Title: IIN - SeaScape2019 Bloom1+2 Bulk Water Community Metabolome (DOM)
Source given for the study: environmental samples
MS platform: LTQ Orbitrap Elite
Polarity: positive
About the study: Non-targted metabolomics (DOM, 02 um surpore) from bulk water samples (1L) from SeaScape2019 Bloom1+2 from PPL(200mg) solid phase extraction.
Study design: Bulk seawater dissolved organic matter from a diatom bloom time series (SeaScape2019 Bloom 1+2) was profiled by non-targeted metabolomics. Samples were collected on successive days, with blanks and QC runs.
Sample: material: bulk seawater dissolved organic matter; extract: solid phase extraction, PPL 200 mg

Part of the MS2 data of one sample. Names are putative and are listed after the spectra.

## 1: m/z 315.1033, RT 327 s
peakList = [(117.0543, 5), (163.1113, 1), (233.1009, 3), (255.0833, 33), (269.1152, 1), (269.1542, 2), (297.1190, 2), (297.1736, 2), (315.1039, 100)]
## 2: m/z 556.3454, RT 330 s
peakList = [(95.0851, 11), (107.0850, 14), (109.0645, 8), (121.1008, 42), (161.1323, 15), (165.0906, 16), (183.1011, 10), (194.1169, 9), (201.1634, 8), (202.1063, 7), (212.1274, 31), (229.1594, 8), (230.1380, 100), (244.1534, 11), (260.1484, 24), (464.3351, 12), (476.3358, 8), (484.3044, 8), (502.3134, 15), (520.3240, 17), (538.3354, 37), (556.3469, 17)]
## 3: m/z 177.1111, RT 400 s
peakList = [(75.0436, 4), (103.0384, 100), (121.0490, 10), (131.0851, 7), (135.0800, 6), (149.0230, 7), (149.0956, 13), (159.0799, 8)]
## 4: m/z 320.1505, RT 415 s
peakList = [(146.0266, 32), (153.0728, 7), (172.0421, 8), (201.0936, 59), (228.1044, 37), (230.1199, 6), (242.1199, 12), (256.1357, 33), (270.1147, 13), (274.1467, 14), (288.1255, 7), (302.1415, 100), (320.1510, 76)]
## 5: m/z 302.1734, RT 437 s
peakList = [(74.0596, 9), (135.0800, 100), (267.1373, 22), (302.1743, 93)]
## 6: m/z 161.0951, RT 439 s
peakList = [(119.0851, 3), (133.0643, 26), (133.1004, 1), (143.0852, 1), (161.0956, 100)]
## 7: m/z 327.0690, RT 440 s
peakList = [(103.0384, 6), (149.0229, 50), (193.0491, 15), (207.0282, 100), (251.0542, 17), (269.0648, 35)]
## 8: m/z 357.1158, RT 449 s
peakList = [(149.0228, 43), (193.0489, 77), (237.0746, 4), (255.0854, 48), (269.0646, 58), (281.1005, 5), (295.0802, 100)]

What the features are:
1 (315.1033): Ion C12H20NaO8+, likely [M+Na]+ of C12H20O8; structure open. Likely class: Glycerolipids.
Possible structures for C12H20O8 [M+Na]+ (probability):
0.33 [3-(2,3-diacetyloxypropoxy)-2-hydroxypropyl] acetate, CC(=O)OCC(O)COCC(COC(C)=O)OC(C)=O
0.16 CC(=O)OCC(COCC(CO)OC(C)=O)OC(C)=O
0.09 [2-(2,3-diacetyloxypropoxy)-3-hydroxypropyl] acetate, CC(=O)OCC(CO)OCC(COC(C)=O)OC(C)=O
0.03 [3-acetyloxy-2-(2-acetyloxy-1-methoxyethoxy)propyl] acetate, COC(COC(C)=O)OC(COC(C)=O)COC(C)=O
0.39 other
Annotated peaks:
315.1039 precursor
255.0833 C10H16NaO6+ (loss of C2H4O2)
233.1009 C10H17O6+ (loss of C2H3NaO2)
163.1113 C11H15O+
117.0543 C5H9O3+
2 (556.3454): Composition C29H50NO9+; not identified further.
Annotated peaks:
556.3469 precursor
538.3354 C29H48NO8+ (loss of H2O)
520.3240 C29H46NO7+ (loss of 2 H2O)
502.3134 C29H44NO6+ (loss of 3 H2O)
484.3044 C29H42NO5+ (loss of H8O4)
476.3358 C28H46NO5+ (loss of CH4O4)
464.3351 C27H46NO5+ (loss of C2H4O4)
260.1484 C12H22NO5+
244.1534 C12H22NO4+
230.1380 C11H20NO4+
212.1274 C11H18NO3+
202.1063 C9H16NO4+
201.1634 C15H21+
194.1169 C11H16NO2+
183.1011 C10H15O3+
165.0906 C10H13O2+
161.1323 C12H17+
121.1008 C9H13+
109.0645 C7H9O+
107.0850 C8H11+
95.0851 C7H11+
3 (177.1111): Ion C8H17O4+, likely [M+H]+ of C8H16O4; structure open.
Possible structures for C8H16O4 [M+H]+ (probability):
0.19 (2-butoxyethoxy)acetic acid, CCCCOCCOCC(=O)O
0.03 2-butoxyethyl 2-hydroxyacetate, CCCCOCCOC(=O)CO
0.78 other
Annotated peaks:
121.0490 C4H9O4+ (loss of C4H8)
103.0384 C4H7O3+ (loss of C4H10O)
75.0436 C3H7O2+
4 (320.1505): Ion C14H26NO5S+, likely [M+H]+ of C14H25NO5S; structure open. Likely class: Carboxylic acids and derivatives.
Annotated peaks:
320.1510 precursor
302.1415 C14H24NO4S+ (loss of H2O)
288.1255 C13H22NO4S+ (loss of CH4O)
274.1467 C13H24NO3S+ (loss of CH2O2)
270.1147 C13H20NO3S+ (loss of CH6O2)
256.1357 C13H22NO2S+ (loss of CH2O2 + H2O)
242.1199 C12H20NO2S+ (loss of C2H6O3)
230.1199 C11H20NO2S+ (loss of C3H6O3)
228.1044 C11H18NO2S+ (loss of C3H8O3)
201.0936 C10H17O2S+
172.0421 C7H10NO2S+
153.0728 C9H13S+
146.0266 C5H8NO2S+
5 (302.1734): Composition C18H24NO3+; not identified further. Likely class: Benzene and substituted derivatives.
Annotated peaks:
302.1743 precursor
267.1373 C18H19O2+ (loss of H2O + NH3)
135.0800 C9H11O+
74.0596 C3H8NO+
6 (161.0951): Composition C11H13O+; not identified further.
Annotated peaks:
161.0956 precursor
143.0852 C11H11+ (loss of H2O)
133.1004 C10H13+ (loss of CO)
133.0643 C9H9O+ (loss of C2H4)
119.0851 C9H11+ (loss of C2H2O)
7 (327.0690): Composition C14H15O9+; not identified further.
Annotated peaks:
269.0648 C12H13O7+ (loss of C2H2O2)
251.0542 C12H11O6+ (loss of C2H4O3)
207.0282 C10H7O5+
193.0491 C10H9O4+
149.0229 C8H5O3+
103.0384 C4H7O3+
8 (357.1158): Ion C16H21O9+, likely [M+H]+ of C16H20O9; structure open. Likely class: Benzene and substituted derivatives.
Annotated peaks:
295.0802 C14H15O7+ (loss of C2H6O2)
281.1005 C14H17O6+ (loss of C2H4O3)
269.0646 C12H13O7+ (loss of C4H8O2)
255.0854 C12H15O6+
237.0746 C12H13O5+
193.0489 C10H9O4+
149.0228 C8H5O3+
